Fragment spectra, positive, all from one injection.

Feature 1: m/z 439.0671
major (>20%) at m/z 163.0392 [C9H7O3+], 165.0185 [C8H5O4+], 183.0287 [C8H7O5+].
moderate (5-20%) at m/z 135.0438 [C8H7O2+], 137.0234 [C7H5O3+], 145.0287 [C9H5O2+], 153.0186 [C7H5O4+], 275.0547 [C14H11O6+], 297.0404 [C16H9O6+], 323.0569, 379.0454 [C20H11O8+], 421.0566 [C22H13O9+].
minor (<5%) at m/z 89.0387, 141.0171, 156.1943, 167.0855, 351.0508, 393.0616 [C21H13O8+].
Assignment: Tentative composition C22H15O10+. Estimated probability 0.82. RT 347 s.

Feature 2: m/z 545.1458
major (>20%) at m/z 139.0391 [C7H7O3+], 199.0755 [C13H11O2+], 227.0705 [C14H11O3+], 255.0654 [C15H11O4+], 393.0966 [C22H17O7+].
moderate (5-20%) at m/z 123.0442 [C7H7O2+], 165.0556 [C9H9O3+], 291.0859 [C15H15O6+].
minor (<5%) at m/z 137.0237, 147.0450, 163.0405, 299.0537, 527.1387.
Assignment: Ion formula C30H25O10+; adduct and structure open. Class: Flavonoids. Estimated probability 0.97. RT 360 s.

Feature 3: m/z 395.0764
major (>20%) at m/z 123.0442 [C7H7O2+], 243.0292 [C13H7O5+], 245.0447 [C13H9O5+].
moderate (5-20%) at m/z 147.0442 [C9H7O2+], 165.0553 [C9H9O3+], 231.0289 [C12H7O5+], 255.0289, 273.0399 [C14H9O6+], 395.0771 [C21H15O8+ precursor].
minor (<5%) at m/z 119.0494, 215.0349 [C12H7O4+], 244.0371, 257.0464, 285.0400.
Assignment: Ion formula C21H15O8+; adduct and structure open. Estimated probability 0.98. RT 377 s.

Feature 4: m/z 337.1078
major (>20%) at m/z 107.0493 [C7H7O+], 225.0550 [C14H9O3+], 231.0657 [C13H11O4+], 243.0655 [C14H11O4+].
moderate (5-20%) at m/z 185.0598 [C12H9O2+], 197.0598 [C13H9O2+], 213.0547 [C13H9O3+], 230.0580, 337.1070 [C20H17O5+ precursor].
minor (<5%) at m/z 215.0704, 225.0339, 229.0501 [C13H9O4+], 319.0954.
Assignment: Ion formula C20H17O5+; adduct and structure open. Estimated probability 0.99. RT 382 s.

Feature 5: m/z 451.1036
major (>20%) at m/z 107.0493 [C7H7O+], 243.0284 [C13H7O5+], 285.0396 [C15H9O6+], 433.0914 [C24H17O8+].
moderate (5-20%) at m/z 147.0439 [C9H7O2+], 175.0392 [C10H7O3+], 201.0185, 215.0338 [C12H7O4+], 217.0502 [C12H9O4+], 257.0448 [C14H9O5+], 261.0394 [C13H9O6+], 327.0500 [C17H11O7+].
minor (<5%) at m/z 57.0495, 78.9795, 111.0176, 191.0704 [C11H11O3+], 229.0497, 233.0435, 259.0611 [C14H11O5+], 303.0507, 391.0823 [C22H15O7+].
Assignment: Tentative composition C24H19O9+. Estimated probability 0.88. RT 395 s.

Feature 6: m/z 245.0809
major (>20%) at m/z 121.0285 [C7H5O2+], 123.0442 [C7H7O2+], 245.0809 [C14H13O4+ precursor].
moderate (5-20%) at m/z 107.0492 [C7H7O+].
minor (<5%) at m/z 151.0389, 227.0706.
Assignment: Ion formula C14H13O4+; adduct and structure open. Class: Stilbenes. Estimated probability 1.00. RT 402 s.

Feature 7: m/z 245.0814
major (>20%) at m/z 157.0651 [C11H9O+], 185.0600 [C12H9O2+], 245.0813 [C14H13O4+ precursor].
moderate (5-20%) at m/z 129.0699 [C10H9+], 202.0625, 217.0860 [C13H13O3+].
minor (<5%) at m/z 139.0544, 167.0497 [C12H7O+], 184.0521, 187.0760, 213.0555 [C13H9O3+], 215.0709 [C13H11O3+], 227.0704.
Assignment: Ion C14H13O4+, likely [M+H]+ of C14H12O4; structure open. Estimated probability 0.99. RT 427 s.
Chance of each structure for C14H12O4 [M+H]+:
0.05 COc1cc(-c2ccc(O)c(C=O)c2)ccc1O (in silico)
0.05 2-hydroxy-5-(4-hydroxyphenyl)-3-methoxybenzaldehyde, COc1cc(-c2ccc(O)cc2)cc(C=O)c1O
0.90 other

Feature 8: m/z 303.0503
major (>20%) at m/z 153.0184 [C7H5O4+], 177.0183 [C9H5O4+], 229.0498 [C13H9O4+], 257.0445 [C14H9O5+], 259.0609 [C14H11O5+], 275.0547 [C14H11O6+], 285.0393 [C15H9O6+], 303.0503 [C15H11O7+ precursor].
moderate (5-20%) at m/z 68.9974 [C3HO2+], 127.0391, 149.0238 [C8H5O3+], 171.0285 [C7H7O5+], 191.0337 [C10H7O4+], 205.0500 [C11H9O4+], 215.0345 [C12H7O4+], 217.0495 [C12H9O4+], 219.0285 [C11H7O5+], 245.0439 [C13H9O5+].
minor (<5%) at m/z 74.0973, 121.0285 [C7H5O2+], 189.0548 [C11H9O3+], 233.0448 [C12H9O5+], 247.0587.
Assignment: Ion formula C15H11O7+; adduct and structure open. Estimated probability 1.00. RT 435 s.

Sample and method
Organism: Gordonibacter urolithinfaciens
Instrument: Q Exactive
Preparation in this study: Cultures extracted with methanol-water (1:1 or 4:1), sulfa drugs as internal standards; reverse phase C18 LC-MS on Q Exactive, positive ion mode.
Run details: extract: methanol-water 1:1; method: reverse phase C18, positive mode, Q Exactive; material: bacterial culture; medium: PBS 1x enriched with chemical compounds; setting: anaerobic; time: 120 h
Study: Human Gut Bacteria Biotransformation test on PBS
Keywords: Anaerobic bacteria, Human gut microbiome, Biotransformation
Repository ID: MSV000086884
